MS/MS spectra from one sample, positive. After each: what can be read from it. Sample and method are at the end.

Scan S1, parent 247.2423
Abundant: [247.242 [C18H31+ precursor]]
Less abundant: [79.054 [C6H7+] 81.070 [C6H9+] 93.070 [C7H9+] 95.086 [C7H11+] 107.085 [C8H11+] 109.100 [C8H13+] 121.101 [C9H13+] 135.117 [C10H15+]]
Low abundance: [149.132 [C11H17+]]
Call: The ion is C18H31+. Confidence 1.00. Retention time: 302 s.
Candidates, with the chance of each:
octadeca-7,9,12-trien-6-ol, CCCCCC=CCC=CC=CC(O)CCCCC as [M+H-H2O]+ (0.06)
octadeca-9,12,15-trien-8-ol, CCC=CCC=CCC=CC(O)CCCCCCC as [M+H-H2O]+ (0.05)
octadeca-3,6,9,12-tetraene, CCC=CCC=CCC=CCC=CCCCCC as [M+H]+ (0.03)
other (0.86)

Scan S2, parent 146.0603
Abundant: [118.064 [C8H8N+] 146.060 [C9H8NO+ precursor]]
Less abundant: [117.057 [C8H7N+•]]
Low abundance: [91.053 119.092 121.966 122.017 124.014]
Call: The ion is C9H8NO+. Confidence 1.00. Retention time: 152 s.

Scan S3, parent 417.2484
Abundant: [177.164 [C13H21+]]
Less abundant: [81.068 95.085 [C7H11+] 107.085 [C8H11+] 119.086 [C9H11+] 121.102 [C9H13+] 135.117 [C10H15+] 178.169 237.187 297.207 [C17H29O4+]]
Call: Likely formula C21H36O8 ([M+H]+, ion C21H37O8+). Confidence 0.97. Retention time: 236 s.

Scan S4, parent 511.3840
Abundant: [89.060 [C4H9O2+] 133.086 [C6H13O3+]]
Less abundant: [85.100 141.164 [C10H21+] 177.112 [C8H17O4+] 327.202 [C14H31O8+] 371.230 509.238 509.304]
Low abundance: [90.063]
Call: Likely formula C26H54O9 ([M+H]+, ion C26H55O9+). Likely class: Organooxygen compounds. Confidence 0.92. Retention time: 240 s.
Candidates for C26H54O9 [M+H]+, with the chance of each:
CCCCCCCCCCOCCOCCOCCOCCOCCOCCOCCOCCO (0.30)
CC(C)CCCCCCCOCCOCCOCCOCCOCCOCCOCCOCCO (0.04)
CCCCCC(CCC)COCCOCCOCCOCCOCCOCCOCCOCCO (0.04)
other (0.62)

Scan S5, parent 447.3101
Abundant: [429.301 [C27H41O4+]]
Less abundant: [286.192 [C19H26O2+•] 411.291 [C27H39O3+] 430.298 431.315]
Low abundance: [133.101 [C10H13+] 149.134 287.199 445.300 447.312 [C27H43O5+ precursor]]
Call: The ion is C27H43O5+. Confidence 0.99. Retention time: 207 s.
Candidates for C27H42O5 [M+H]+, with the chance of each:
CC1CCC2(OC1)OC1CC3C4CCC5CC(O)CCC5(C)C4C(=O)C(O)C3(C)C1C2C (0.16)
CC1CCC2(OC1)OC1CC3C4CC(=O)C5(O)CC(O)CCC5(C)C4CCC3(C)C1C2C (0.06)
CC(CCC(=O)O)C1CCC2(C)C3C(=O)CC4C(C)(C)C(O)CCC4(C)C3C(=O)CC12C (0.03)
other (0.75)

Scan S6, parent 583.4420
Abundant: [89.060 [C4H9O2+] 133.085 [C6H13O3+] 177.113 [C8H17O4+] 581.330]
Less abundant: [85.102 [C6H13+] 169.194 257.248 [C16H33O2+]]
Low abundance: [221.141 325.278 415.249]
Call: Polidocanol, CCCCCCCCCCCCOCCOCCOCCOCCOCCOCCOCCOCCOCCO or a close isomer (C30H62O10, [M+H]+). Confidence 0.91. Retention time: 280 s.
Candidates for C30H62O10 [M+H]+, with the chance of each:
Polidocanol, CCCCCCCCCCCCOCCOCCOCCOCCOCCOCCOCCOCCOCCO (0.48)
other (0.52)

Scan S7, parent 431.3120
Abundant: [106.050 [C3H8NO3+] 145.061 [C5H9N2O3+] 326.270 [C19H36NO3+] 397.313 413.302 [C22H41N2O5+]]
Less abundant: [163.071 [C5H11N2O4+] 280.266 298.274 [C18H36NO2+] 327.274 395.293]
Call: Likely formula C22H42N2O6 ([M+H]+, ion C22H43N2O6+). Confidence 0.96. Retention time: 259 s.
Candidates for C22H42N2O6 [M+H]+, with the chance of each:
N-3-hydroxy-13-methyl-hexadecanoyl glycyl-serine, CC(C)CCCCCCCCCCCC(O)CC(=O)NCC(=O)NC(CO)C(=O)O (0.46)
CCCCCCCCCCCCCCC(O)CC(=O)NCC(=O)NC(CO)C(=O)O (in silico) (0.04)
other (0.50)

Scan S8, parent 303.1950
Abundant: [285.184 [C19H25O2+]]
Less abundant: [131.085 [C10H11+] 143.085 [C11H11+] 147.119 169.101 [C13H13+] 211.147 [C16H19+] 239.182 257.158 257.193 303.197 [C19H27O3+ precursor]]
Call: The ion is C19H27O3+. Confidence 0.99. Retention time: 159 s.

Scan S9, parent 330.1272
Abundant: [182.064 [C9H12NOS+] 330.127 [C17H20N3O2S+ precursor]]
Less abundant: [120.082 149.071 [C8H9N2O+] 150.092 [C9H12NO+] 166.031 168.101]
Low abundance: [136.077 151.100 [C9H13NO+•] 297.148 [C17H19N3O2+•]]
Call: [M+H]+, C17H19N3O2S, COc1ccc2[nH]c(SCc3ncc(C)c(OC)c3C)nc2c1, Ufiprazole [level 2]. Retention time: 159 s.

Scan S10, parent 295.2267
Abundant: [179.143 [C12H19O+] 277.216 [C18H29O2+]]
Less abundant: [81.070 [C6H9+] 93.070 [C7H9+] 99.080 [C6H11O+] 121.101 [C9H13+] 135.116 [C10H15+] 149.132 [C11H17+] 151.111 [C10H15O+] 278.220]
Call: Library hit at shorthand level: FA 18:3;O | C18H30O3 | [M+H]+. Retention time: 274 s.

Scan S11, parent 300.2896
Abundant: [282.279 [C18H36NO+] 300.290 [C18H38NO2+ precursor]]
Less abundant: [81.070 [C6H9+] 95.086 [C7H11+] 121.100 135.116 [C10H15+] 179.177 250.250 264.271 280.260]
Call: The ion is C18H38NO2+. Confidence 1.00. Retention time: 285 s.

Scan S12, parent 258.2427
Abundant: [258.243 [C15H32NO2+ precursor]]
Less abundant: [230.248 [C14H32NO+] 240.232 [C15H30NO+]]
Low abundance: [85.104 90.056 179.056 212.236 212.954 231.252 241.153]
Call: Likely formula C15H31NO2 ([M+H]+, ion C15H32NO2+). Confidence 0.94. Retention time: 260 s.

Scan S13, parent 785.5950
Abundant: [357.278 [C24H37O2+]]
Less abundant: [339.267 358.283 783.344]
Low abundance: [161.135 187.150 195.137 275.204 469.297 [C29H41O5+] 470.297]
Call: The ion is C48H81O8+. Confidence 0.93. Retention time: 206 s.

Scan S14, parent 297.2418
Abundant: [95.085 [C7H11+] 261.225 279.232 [C18H31O2+]]
Less abundant: [107.085 [C8H11+] 109.101 [C8H13+] 121.099 163.150 187.146 280.229 297.243 [C18H33O3+ precursor]]
Call: The ion is C18H33O3+. Confidence 0.98. Retention time: 226 s.

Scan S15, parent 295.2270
Abundant: [277.216 [C18H29O2+]]
Less abundant: [81.070 [C6H9+] 83.086 [C6H11+] 95.085 [C7H11+] 111.082 125.095 149.133 [C11H17+] 189.114 278.219 295.224 [C18H31O3+ precursor]]
Call: The ion is C18H31O3+. Confidence 1.00. Retention time: 222 s.

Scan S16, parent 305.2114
Abundant: [149.096 [C10H13O+]]
Less abundant: [150.100 303.144]
Low abundance: [95.089 113.061 137.048 214.115 214.213 227.161 258.258]
Call: The ion is C19H29O3+. Confidence 0.95. Retention time: 195 s.

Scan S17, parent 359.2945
Abundant: [359.294 [C24H39O2+ precursor]]
Less abundant: [95.085 [C7H11+] 121.100 [C9H13+] 135.117 [C10H15+] 149.133 [C11H17+] 163.148 [C12H19+] 195.138 [C12H19O2+] 249.185 [C16H25O2+] 323.272 [C24H35+] 341.283 [C24H37O+]]
Call: The ion is C24H39O2+. Possibly formed in the source. Confidence 1.00. Retention time: 293 s.

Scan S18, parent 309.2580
Abundant: [309.257 [C23H33+ precursor]]
Less abundant: [145.101 [C11H13+] 149.131]
Low abundance: [107.086 [C8H11+] 129.072 142.079 171.113 199.147 [C15H19+] 201.165 [C15H21+] 215.183]
Call: The ion is C23H33+. Possibly formed in the source. Confidence 0.93. Retention time: 214 s.

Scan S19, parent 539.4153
Abundant: [89.059 [C4H9O2+] 133.086 [C6H13O3+]]
Less abundant: [85.101 [C6H13+] 169.195 [C12H25+] 177.112 [C8H17O4+] 257.246 411.355]
Low abundance: [99.116 [C7H15+] 371.226 539.421 [C28H59O9+ precursor]]
Call: Likely formula C28H58O9 ([M+H]+, ion C28H59O9+). Likely class: Organooxygen compounds. Confidence 0.96. Retention time: 282 s.
Candidates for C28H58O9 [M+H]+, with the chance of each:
Octaethylene glycol monododecyl ether, CCCCCCCCCCCCOCCOCCOCCOCCOCCOCCOCCOCCO (0.50)
other (0.50)

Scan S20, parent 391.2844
Abundant: [355.263 [C24H35O2+] 356.266]
Less abundant: [199.149 [C15H19+] 335.237 337.254 [C24H33O+] 353.251 354.249 371.257 373.273 [C24H37O3+] 389.267]
Call: The ion is C24H39O4+. Confidence 1.00. Retention time: 178 s.

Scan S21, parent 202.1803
Abundant: [174.186 [C10H24NO+] 202.180 [C11H24NO2+ precursor]]
Less abundant: [184.169 [C11H22NO+]]
Low abundance: [110.096 128.952 156.174 [C10H22N+] 175.190 184.139 185.176]
Call: Likely formula C11H23NO2 ([M+H]+, ion C11H24NO2+). Confidence 0.97. Retention time: 187 s.
Candidates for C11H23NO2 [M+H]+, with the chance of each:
CCCCCCCCN(C=O)CCO (in silico) (0.18)
other (0.82)

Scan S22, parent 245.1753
Abundant: [115.039 [C5H7O3+]]
Less abundant: [87.044 [C4H7O2+] 171.102 [C9H15O3+]]
Low abundance: [116.041 133.049 [C5H9O4+] 171.032 184.185 189.113 243.289 245.173 [C13H25O4+ precursor]]
Call: Likely formula C13H24O4 ([M+H]+, ion C13H25O4+). Confidence 0.99. Retention time: 261 s.
Candidates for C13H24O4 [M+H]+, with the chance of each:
dibutyl pentanedioate, CCCCOC(=O)CCCC(=O)OCCCC (0.11)
bis(2-methylpropyl) pentanedioate, CC(C)COC(=O)CCCC(=O)OCC(C)C (0.09)
dibutyl 2-methylbutanedioate, CCCCOC(=O)CC(C)C(=O)OCCCC (0.06)
other (0.74)

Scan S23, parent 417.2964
Abundant: [106.050 [C3H8NO3+] 145.061 [C5H9N2O3+] 312.254 [C18H34NO3+] 399.287]
Less abundant: [81.069 [C6H9+] 135.117 [C10H15+] 163.072 [C5H11N2O4+] 237.222 [C16H29O+] 284.259 [C17H34NO2+] 415.267]
Call: Likely formula C21H40N2O6 ([M+H]+, ion C21H41N2O6+). Confidence 0.95. Retention time: 246 s.
Candidates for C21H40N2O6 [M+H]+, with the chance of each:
CCCCCCCCCCCCCC(O)CC(=O)NCC(=O)NC(CO)C(=O)O (in silico) (0.15)
CC(C)CCCCCCCCCCC(O)CC(=O)NCC(=O)NC(CO)C(=O)O (in silico) (0.06)
other (0.79)

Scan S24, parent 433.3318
Abundant: [255.212 [C19H27+] 273.221 [C19H29O+] 415.321 [C27H43O3+] 433.330 [C27H45O4+ precursor]]
Less abundant: [147.117 [C11H15+] 161.133 [C12H17+] 256.215 274.225 357.278 [C24H37O2+] 416.325]
Call: Likely formula C27H44O4 ([M+H]+, ion C27H45O4+). Confidence 0.95. Retention time: 284 s.

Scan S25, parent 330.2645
Abundant: [76.040 [C2H6NO2+] 312.253 [C18H34NO3+]]
Less abundant: [83.085 [C6H11+] 135.117 [C10H15+] 219.211 [C16H27+] 237.221 [C16H29O+] 313.256]
Low abundance: [81.071 [C6H9+] 93.071 121.102 [C9H13+]]
Call: Level 2: 3-hydroxyhexadecanoyl glycine | C18H35NO4 | [M+H]+ | CCCCCCCCCCCCCC(O)CC(=O)NCC(=O)O Branching and double-bond position are not determined by this spectrum. Retention time: 271 s.

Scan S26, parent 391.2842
Abundant: [327.269 [C23H35O+] 355.264 [C24H35O2+] 373.272]
Less abundant: [107.086 [C8H11+] 149.132 [C11H17+] 215.178 337.255 356.270 374.278 389.266]
Call: Likely formula C24H38O4 ([M+H]+, ion C24H39O4+). Confidence 0.94. Retention time: 209 s.
Candidates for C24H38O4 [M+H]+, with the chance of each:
12-Ketolithocholic acid, CC(CCC(=O)O)C1CCC2C3CCC4CC(O)CCC4(C)C3CC(=O)C12C (0.20)
3beta-Hydroxy-11-oxo-5beta-cholan-24-oic Acid, CC(CCC(=O)O)C1CCC2C3CCC4CC(O)CCC4(C)C3C(=O)CC12C (0.06)
3a,7k-chenodeoxy-cholic-acid, CC(CCC(=O)O)C1CCC2C3C(=O)CC4CC(O)CCC4(C)C3CCC12C (0.06)
7beta-Hydroxy-12-oxo-5beta-cholan-24-oic Acid, CC(CCC(=O)O)C1CCC2C3C(O)CC4CCCCC4(C)C3CC(=O)C12C (0.03)
other (0.65)

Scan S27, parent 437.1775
Abundant: [377.158 [C18H26NaO7+] 437.178 [C20H30NaO9+ precursor]]
Less abundant: [235.134 [C14H19O3+] 317.138 [C18H21O5+] 379.173 [C18H28NaO7+]]
Low abundance: [117.068 175.113 207.112 236.135 378.164]
Call: Likely formula C20H30O9 ([M+Na]+, ion C20H30NaO9+). Confidence 0.94. Retention time: 175 s.
Candidates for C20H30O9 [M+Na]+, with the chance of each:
C=C(CCOC(C)=O)CC1CC(OC(C)=O)C(OC(C)=O)C(CCOC(C)=O)O1 (0.11)
CC(=O)OC(C)CC(CC(CC1CC2CC(CC(=O)O2)O1)OC(C)=O)OC(C)=O (in silico) (0.09)
CC(=O)OC(C)CC(CC(CC1CC(OC(C)=O)C=CO1)OC(C)=O)OC(C)=O (in silico) (0.05)
C=CC(CC(COC(C)=O)OC(C)=O)OC(C=C)CC(COC(C)=O)OC(C)=O (0.04)
other (0.71)

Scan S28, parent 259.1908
Abundant: [129.055 [C6H9O3+] 147.065 [C6H11O4+]]
Less abundant: [101.060 [C5H9O2+] 111.044 [C6H7O2+] 185.117 [C10H17O3+]]
Low abundance: [83.048 112.047 130.058 186.122 203.129 [C10H19O4+]]
Call: Putatively dibutyladipate (C14H26O4, [M+H]+): CCCCOC(=O)CCCCC(=O)OCCCC. Retention time: 275 s.

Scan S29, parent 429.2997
Abundant: [411.290 [C27H39O3+] 429.301 [C27H41O4+ precursor]]
Less abundant: [315.232 [C21H31O2+] 393.278 [C27H37O2+] 412.291]
Low abundance: [181.121 229.157 267.175 [C19H23O+] 279.212 285.183]
Call: The ion is C27H41O4+. Confidence 0.98. Retention time: 268 s.

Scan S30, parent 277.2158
Abundant: [93.070 [C7H9+] 277.216 [C18H29O2+ precursor]]
Less abundant: [79.053 [C6H7+] 81.070 [C6H9+] 99.081 [C6H11O+] 107.086 [C8H11+] 109.102 [C8H13+] 121.099 135.116 [C10H15+] 179.143 [C12H19O+]]
Call: The ion is C18H29O2+. Confidence 1.00. Retention time: 273 s.

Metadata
Organism or sample type: Homo sapiens
Instrument: maXis
Study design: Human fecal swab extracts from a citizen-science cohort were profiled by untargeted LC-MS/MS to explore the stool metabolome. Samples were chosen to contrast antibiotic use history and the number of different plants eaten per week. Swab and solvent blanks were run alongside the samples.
Material: feces (swab extract)
Extract: 90% ethanol
Title: AMG 500 09202016
MassIVE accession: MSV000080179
